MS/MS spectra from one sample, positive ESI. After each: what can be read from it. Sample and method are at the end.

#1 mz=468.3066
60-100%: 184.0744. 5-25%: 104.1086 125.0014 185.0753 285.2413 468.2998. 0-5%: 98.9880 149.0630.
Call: Fragments are those of a lysophosphatidylcholine. Mass fits LPC 14:0, C22H46NO7P, as [M+H]+. Eluted at 5.5 min.
Annotated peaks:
  184.0744 C5H15NO4P+

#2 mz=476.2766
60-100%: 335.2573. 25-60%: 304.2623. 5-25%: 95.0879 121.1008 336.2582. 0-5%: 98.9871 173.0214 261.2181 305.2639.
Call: lysophosphatidylethanolamine; LPE 18:3; C23H42NO7P; [M+H]+. Eluted at 5.5 min.
Annotated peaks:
  121.1008 C9H13+
  173.0214 C3H10O6P+
  335.2573 C21H35O3+

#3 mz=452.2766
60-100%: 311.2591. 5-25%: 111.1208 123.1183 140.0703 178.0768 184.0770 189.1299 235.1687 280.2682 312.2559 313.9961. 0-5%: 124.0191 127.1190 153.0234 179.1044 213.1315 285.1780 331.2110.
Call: Ion formula C21H43NO7P+; adduct and structure open. Class: Glycerophospholipids. Estimated probability 0.99. Eluted at 5.6 min.
Annotated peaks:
  140.0703 C7H10NO2+
  184.0770 C12H10NO+
  235.1687 C15H23O2+
  311.2591 C19H35O3+

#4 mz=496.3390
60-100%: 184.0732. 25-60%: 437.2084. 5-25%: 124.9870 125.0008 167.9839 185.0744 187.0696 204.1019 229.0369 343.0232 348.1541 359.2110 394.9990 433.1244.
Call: Ion formula C24H51NO7P+; adduct and structure open. Class: Glycerophospholipids. Estimated probability 1.00. Eluted at 5.9 min.
Annotated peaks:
  125.0008 C2H6O4P+
  184.0732 C5H15NO4P+
  204.1019 C12H14NO2+

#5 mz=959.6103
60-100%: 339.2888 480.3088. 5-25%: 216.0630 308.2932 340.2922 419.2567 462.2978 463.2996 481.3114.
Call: Ion formula C46H93N2O14P2+; adduct and structure open. Class: Glycerophospholipids. Estimated probability 0.97. Eluted at 6.1 min.
Annotated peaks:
  216.0630 C5H15NO6P+
  339.2888 C21H39O3+
  462.2978 C23H45NO6P+
  480.3088 C23H47NO7P+

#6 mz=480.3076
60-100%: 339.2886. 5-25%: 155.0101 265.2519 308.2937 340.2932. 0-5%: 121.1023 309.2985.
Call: Lipid: LPE 18:1 (C23H46NO7P, [M+H]+). Eluted at 6.1 min.
Annotated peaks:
  121.1023 C9H13+
  155.0101 C3H8O5P+
  265.2519 C18H33O+
  339.2886 C21H39O3+

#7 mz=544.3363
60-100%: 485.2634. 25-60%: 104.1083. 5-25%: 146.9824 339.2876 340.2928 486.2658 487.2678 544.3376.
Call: C26H52NNaO7P+; most likely C26H52NO7P as [M+Na]+. No structure assigned. Class: Glycerophospholipids. Estimated probability 0.99. Eluted at 6.2 min.
Annotated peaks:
  146.9824 C2H5NaO4P+
  339.2876 C19H40NaO3+
  485.2634 C23H43NaO7P+ loss of C3H9N
  544.3376 C26H52NNaO7P+ (precursor)

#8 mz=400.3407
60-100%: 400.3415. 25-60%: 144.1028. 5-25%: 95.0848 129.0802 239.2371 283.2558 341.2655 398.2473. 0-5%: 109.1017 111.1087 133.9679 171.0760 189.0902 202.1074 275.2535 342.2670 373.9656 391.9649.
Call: Ion formula C23H46NO4+; adduct and structure open. Class: Fatty Acyls. Estimated probability 1.00. Eluted at 6.3 min.
Annotated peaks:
  95.0848 C7H11+
  109.1017 C8H13+
  144.1028 C7H14NO2+
  202.1074 C9H16NO4+
  239.2371 C16H31O+
  400.3415 C23H46NO4+ (precursor)

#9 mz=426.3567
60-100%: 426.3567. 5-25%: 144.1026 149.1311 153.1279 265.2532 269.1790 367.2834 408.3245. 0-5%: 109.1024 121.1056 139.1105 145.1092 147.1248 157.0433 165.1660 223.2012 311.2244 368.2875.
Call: Ion formula C25H48NO4+; adduct and structure open. Class: Fatty Acyls. Estimated probability 0.97. Eluted at 6.5 min.
Annotated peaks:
  109.1024 C8H13+
  144.1026 C7H14NO2+
  153.1279 C10H17O+
  265.2532 C18H33O+
  367.2834 C22H39O4+ loss of C3H9N
  408.3245 C25H44O4+•
  426.3567 C25H48NO4+ (precursor)

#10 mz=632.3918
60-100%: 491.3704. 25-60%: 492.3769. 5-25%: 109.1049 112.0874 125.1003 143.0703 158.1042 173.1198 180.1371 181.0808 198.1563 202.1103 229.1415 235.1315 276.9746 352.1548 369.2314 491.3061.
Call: Unassigned. Eluted at 6.6 min.

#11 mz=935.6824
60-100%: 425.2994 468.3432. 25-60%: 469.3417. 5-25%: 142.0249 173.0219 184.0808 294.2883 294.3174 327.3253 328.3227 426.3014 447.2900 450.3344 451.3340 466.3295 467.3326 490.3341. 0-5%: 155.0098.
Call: Ion formula C46H101N2O12P2+; adduct and structure open. Class: Glycerophospholipids. Estimated probability 0.98. Eluted at 6.7 min.
Annotated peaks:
  173.0219 C3H10O6P+
  294.3174 C20H40N+
  327.3253 C21H43O2+
  328.3227 C20H42NO2+
  450.3344 C23H49NO5P+
  466.3295 C23H49NO6P+

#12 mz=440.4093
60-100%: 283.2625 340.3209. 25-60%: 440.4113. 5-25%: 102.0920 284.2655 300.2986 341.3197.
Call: C27H54NO3+; most likely C27H53NO3 as [M+H]+. No structure assigned. Class: Fatty Acyls. Estimated probability 0.94. Eluted at 6.7 min.
Annotated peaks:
  102.0920 C5H12NO+
  283.2625 C18H35O2+
  340.3209 C21H42NO2+
  341.3197 C25H41+ loss of C2H13NO3
  440.4113 C27H54NO3+ (precursor)
Possible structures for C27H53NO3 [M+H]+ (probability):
  0.21 CCCCCCCCCCCCCCCC(=O)OCCN1C(C)(C)CC(O)CC1(C)C (in silico)
  0.79 something else

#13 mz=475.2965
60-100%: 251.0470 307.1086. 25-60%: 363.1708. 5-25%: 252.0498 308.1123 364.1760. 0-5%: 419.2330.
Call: C28H44O4P+; most likely C28H43O4P as [M+H]+. No structure assigned. Class: Organic phosphoric acids and derivatives. Estimated probability 0.90. Eluted at 7.1 min.
Annotated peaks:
  251.0470 C12H12O4P+
  307.1086 C16H20O4P+
  363.1708 C20H28O4P+
Possible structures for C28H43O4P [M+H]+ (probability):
  0.30 bis(2,4-ditert-butylphenyl) hydrogen phosphate, CC(C)(C)c1ccc(OP(=O)(O)Oc2ccc(C(C)(C)C)cc2C(C)(C)C)c(C(C)(C)C)c1
  0.07 bis(2,6-ditert-butylphenyl) hydrogen phosphate, CC(C)(C)c1cccc(C(C)(C)C)c1OP(=O)(O)Oc1c(C(C)(C)C)cccc1C(C)(C)C
  0.04 CC(C)(C)CC(C)(C)c1ccc(OP(=O)(O)Oc2ccc(C(C)(C)CC(C)(C)C)cc2)cc1
  0.03 bis(3,5-ditert-butylphenyl) hydrogen phosphate, CC(C)(C)c1cc(OP(=O)(O)Oc2cc(C(C)(C)C)cc(C(C)(C)C)c2)cc(C(C)(C)C)c1
  0.56 something else

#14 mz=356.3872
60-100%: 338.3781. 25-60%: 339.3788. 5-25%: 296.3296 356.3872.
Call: C23H50NO+; most likely C23H49NO as [M+H]+. No structure assigned. Estimated probability 0.91. Eluted at 7.1 min.
Annotated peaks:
  338.3781 C23H48N+ loss of H2O
  356.3872 C23H50NO+ (precursor)

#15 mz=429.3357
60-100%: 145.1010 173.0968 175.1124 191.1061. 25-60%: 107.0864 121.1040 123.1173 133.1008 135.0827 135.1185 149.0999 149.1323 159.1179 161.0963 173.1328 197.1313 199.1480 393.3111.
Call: C28H45O3+; most likely C28H44O3 as [M+H]+. No structure assigned. Class: Steroids and steroid derivatives. Estimated probability 0.75. Eluted at 7.9 min.
Annotated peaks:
  107.0864 C8H11+
  123.1173 C9H15+
  133.1008 C10H13+
  145.1010 C11H13+
  149.1323 C11H17+
  159.1179 C12H15+
  161.0963 C11H13O+
  173.0968 C12H13O+
  173.1328 C13H17+
  175.1124 C12H15O+
  191.1061 C12H15O2+
  199.1480 C15H19+
Possible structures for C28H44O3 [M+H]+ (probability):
  0.30 Ergosterol peroxide, CC(C)C(C)C=CC(C)C1CCC2C1(C)CCC1C23C=CC2(CC(O)CCC12C)OO3
  0.09 CC(C)CC=CC(C)C1CCC2C1(C)CCC1C23C=CC2(CC(C)(O)CCC12C)OO3
  0.04 CC(C)C(C)C=CC(C)C1CCC2(C)C1CCC1C3(C)CCC(O)CC34C=CC12OO4
  0.57 something else

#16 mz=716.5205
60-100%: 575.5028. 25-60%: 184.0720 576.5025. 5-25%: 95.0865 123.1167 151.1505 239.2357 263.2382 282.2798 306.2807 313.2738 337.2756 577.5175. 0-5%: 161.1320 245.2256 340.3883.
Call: Ion formula C39H75NO8P+; adduct and structure open. Class: Glycerophospholipids. Estimated probability 1.00. Eluted at 8.4 min.
Annotated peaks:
  95.0865 C7H11+
  123.1167 C9H15+
  161.1320 C12H17+
  245.2256 C18H29+
  263.2382 C18H31O+
  282.2798 C18H36NO+
  306.2807 C20H36NO+
  313.2738 C19H37O3+
  337.2756 C21H37O3+
  575.5028 C37H67O4+
  576.5025 C36H66NO4+
  577.5175 C37H69O4+

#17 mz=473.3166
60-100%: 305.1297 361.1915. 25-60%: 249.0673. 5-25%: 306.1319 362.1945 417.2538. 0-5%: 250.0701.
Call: C29H46O3P+; most likely C29H45O3P as [M+H]+. No structure assigned. Class: Benzene and substituted derivatives. Estimated probability 0.94. Eluted at 8.5 min.
Annotated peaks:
  249.0673 C13H14O3P+
  305.1297 C17H22O3P+
  361.1915 C21H30O3P+
Possible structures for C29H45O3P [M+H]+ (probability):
  0.25 CC(C)(C)c1ccc(OP(C)(=O)Oc2ccc(C(C)(C)C)cc2C(C)(C)C)c(C(C)(C)C)c1
  0.14 bis(2,4-ditert-butylphenyl) methyl phosphite, COP(Oc1ccc(C(C)(C)C)cc1C(C)(C)C)Oc1ccc(C(C)(C)C)cc1C(C)(C)C
  0.11 Cc1cc(C(C)(C)C)c(OP(O)Oc2ccc(C(C)(C)C)cc2C(C)(C)C)c(C(C)(C)C)c1
  0.50 something else

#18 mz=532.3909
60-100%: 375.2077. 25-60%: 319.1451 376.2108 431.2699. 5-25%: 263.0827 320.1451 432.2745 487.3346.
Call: Ion formula C32H55NO3P+; adduct and structure open. Class: Benzene and substituted derivatives. Estimated probability 0.98. Eluted at 8.6 min.
Annotated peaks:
  263.0827 C14H16O3P+
  319.1451 C18H24O3P+
  375.2077 C22H32O3P+
  431.2699 C26H40O3P+
  487.3346 C30H48O3P+ loss of C2H7N

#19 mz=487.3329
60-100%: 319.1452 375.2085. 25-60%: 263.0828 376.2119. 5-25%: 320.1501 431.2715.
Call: C30H48O3P+; most likely C30H47O3P as [M+H]+. No structure assigned. Class: Benzene and substituted derivatives. Estimated probability 0.96. Eluted at 8.6 min.
Annotated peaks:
  263.0828 C14H16O3P+
  319.1452 C18H24O3P+
  375.2085 C22H32O3P+
  431.2715 C26H40O3P+ loss of C4H8
Possible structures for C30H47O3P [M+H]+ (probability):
  0.08 CCP(=O)(Oc1ccc(C(C)(C)C)cc1C(C)(C)C)Oc1ccc(C(C)(C)C)cc1C(C)(C)C (in silico)
  0.06 bis(2,4-ditert-butyl-6-methylphenyl) hydrogen phosphite, Cc1cc(C(C)(C)C)cc(C(C)(C)C)c1OP(O)Oc1c(C)cc(C(C)(C)C)cc1C(C)(C)C
  0.04 bis(2,4-ditert-butylphenyl) ethyl phosphite, CCOP(Oc1ccc(C(C)(C)C)cc1C(C)(C)C)Oc1ccc(C(C)(C)C)cc1C(C)(C)C
  0.04 bis(2,6-ditert-butyl-4-methylphenyl) hydrogen phosphite, Cc1cc(C(C)(C)C)c(OP(O)Oc2c(C(C)(C)C)cc(C)cc2C(C)(C)C)c(C(C)(C)C)c1
  0.78 something else

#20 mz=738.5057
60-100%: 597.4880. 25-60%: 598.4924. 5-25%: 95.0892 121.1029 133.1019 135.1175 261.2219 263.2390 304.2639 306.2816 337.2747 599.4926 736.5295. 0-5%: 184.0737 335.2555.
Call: Lipid: PE 36:5 (C41H72NO8P, [M+H]+). Eluted at 8.8 min.
Annotated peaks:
  133.1019 C10H13+
  135.1175 C10H15+
  261.2219 C18H29O+
  304.2639 C20H34NO+
  337.2747 C21H37O3+
  597.4880 C39H65O4+

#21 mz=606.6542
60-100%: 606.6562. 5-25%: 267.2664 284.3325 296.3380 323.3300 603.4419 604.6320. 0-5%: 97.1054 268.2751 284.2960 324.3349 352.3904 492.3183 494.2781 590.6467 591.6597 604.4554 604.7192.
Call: Unknown. Eluted at 8.8 min.

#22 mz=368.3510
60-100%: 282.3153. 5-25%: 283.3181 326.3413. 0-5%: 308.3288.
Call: Ion formula C23H46NO2+; adduct and structure open. Estimated probability 0.99. Eluted at 9.1 min.
Annotated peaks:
  282.3153 C19H40N+ loss of C4H6O2
  326.3413 C21H44NO+ loss of C2H2O

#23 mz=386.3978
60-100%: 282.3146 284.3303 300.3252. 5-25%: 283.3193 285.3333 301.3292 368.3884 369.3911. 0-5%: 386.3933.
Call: C24H52NO2+; most likely C24H51NO2 as [M+H]+. No structure assigned. Estimated probability 0.72. Eluted at 9.4 min.
Annotated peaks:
  282.3146 C19H40N+
  284.3303 C19H42N+
  300.3252 C19H42NO+ loss of C5H10O
  368.3884 C24H50NO+ loss of H2O

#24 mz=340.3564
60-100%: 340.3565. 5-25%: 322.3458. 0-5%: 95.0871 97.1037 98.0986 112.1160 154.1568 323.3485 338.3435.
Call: C22H46NO+; most likely C22H45NO as [M+H]+. No structure assigned. Estimated probability 0.92. Eluted at 9.5 min.
Annotated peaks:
  322.3458 C22H44N+ loss of H2O
  340.3565 C22H46NO+ (precursor)
Possible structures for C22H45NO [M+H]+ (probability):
  0.28 2-[[(Z)-icos-11-enyl]amino]ethanol, CCCCCCCCC=CCCCCCCCCCCNCCO
  0.06 3-(nonadec-1-enylamino)propan-1-ol, CCCCCCCCCCCCCCCCCC=CNCCCO
  0.03 CCCCCCCCCCCCCCCCC1CCC(O)C(C)N1 (in silico)
  0.63 something else

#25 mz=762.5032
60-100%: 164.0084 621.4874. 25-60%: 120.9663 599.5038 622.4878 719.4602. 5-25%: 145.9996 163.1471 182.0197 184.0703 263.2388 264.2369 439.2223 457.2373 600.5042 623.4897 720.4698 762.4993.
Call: Ion formula C41H74NNaO8P+; adduct and structure open. Class: Glycerophospholipids. Estimated probability 0.95. Eluted at 10.1 min.
Annotated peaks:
  145.9996 C4H5NO3P+
  164.0084 C2H8NNaO4P+
  182.0197 C2H10NNaO5P+
  263.2388 C18H31O+
  439.2223 C21H37NaO6P+
  457.2373 C23H38O7P+
  719.4602 C39H69NaO8P+ loss of C2H5N
  762.4993 C41H74NNaO8P+ (precursor)

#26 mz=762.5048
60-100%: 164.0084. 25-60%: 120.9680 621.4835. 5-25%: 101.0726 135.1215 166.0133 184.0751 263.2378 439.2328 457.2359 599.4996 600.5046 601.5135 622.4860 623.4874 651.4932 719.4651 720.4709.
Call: Ion formula C41H74NNaO8P+; adduct and structure open. Class: Glycerophospholipids. Estimated probability 0.95. Eluted at 10.7 min.
Annotated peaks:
  120.9680 C2H2O4P+
  164.0084 C2H8NNaO4P+
  184.0751 C12H10NO+
  263.2378 C18H31O+
  457.2359 C23H38O7P+
  599.4996 C37H68NaO4+
  621.4835 C39H66NaO4+
  719.4651 C39H69NaO8P+ loss of C2H5N

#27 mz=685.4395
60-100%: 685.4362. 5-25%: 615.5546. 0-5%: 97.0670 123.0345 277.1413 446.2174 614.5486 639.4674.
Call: Not annotated. Eluted at 10.7 min.

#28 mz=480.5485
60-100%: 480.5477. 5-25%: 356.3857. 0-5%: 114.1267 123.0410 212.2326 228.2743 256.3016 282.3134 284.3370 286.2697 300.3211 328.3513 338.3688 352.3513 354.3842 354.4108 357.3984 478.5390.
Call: Not annotated. Eluted at 11.2 min.

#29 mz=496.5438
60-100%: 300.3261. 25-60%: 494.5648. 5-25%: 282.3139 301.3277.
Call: Ion formula C33H70NO+; adduct and structure open. Estimated probability 1.00. Eluted at 11.3 min.
Annotated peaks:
  300.3261 C19H42NO+

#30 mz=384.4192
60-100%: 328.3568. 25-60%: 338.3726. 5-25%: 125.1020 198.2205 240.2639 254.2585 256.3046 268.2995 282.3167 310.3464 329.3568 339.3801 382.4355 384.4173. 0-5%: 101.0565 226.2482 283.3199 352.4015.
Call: Ion formula C25H54NO+; adduct and structure open. Estimated probability 0.94. Eluted at 12.0 min.
Annotated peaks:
  268.2995 C18H38N+
  282.3167 C19H40N+
  310.3464 C21H44N+ loss of C4H10O
  328.3568 C21H46NO+ loss of C4H8
  384.4173 C25H54NO+ (precursor)

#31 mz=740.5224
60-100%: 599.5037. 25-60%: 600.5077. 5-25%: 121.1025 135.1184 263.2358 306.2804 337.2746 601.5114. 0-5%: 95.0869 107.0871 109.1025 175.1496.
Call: phosphatidylethanolamine; PE 36:4; C41H74NO8P; [M+H]+. Only the total of carbons and double bonds is known. Eluted at 12.2 min.
Annotated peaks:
  306.2804 C20H36NO+
  337.2746 C21H37O3+
  599.5037 C39H67O4+

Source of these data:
Organism: Trachymyrmex septentrionalis
Acquired on: maXis
Study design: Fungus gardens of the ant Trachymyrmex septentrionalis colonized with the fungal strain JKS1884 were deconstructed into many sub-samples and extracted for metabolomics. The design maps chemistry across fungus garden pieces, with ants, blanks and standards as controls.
Sample metadata: extract: dichloromethane-methanol 2:1; material: ants; method: C18 reverse phase, ESI positive, maXis Q-TOF
Project: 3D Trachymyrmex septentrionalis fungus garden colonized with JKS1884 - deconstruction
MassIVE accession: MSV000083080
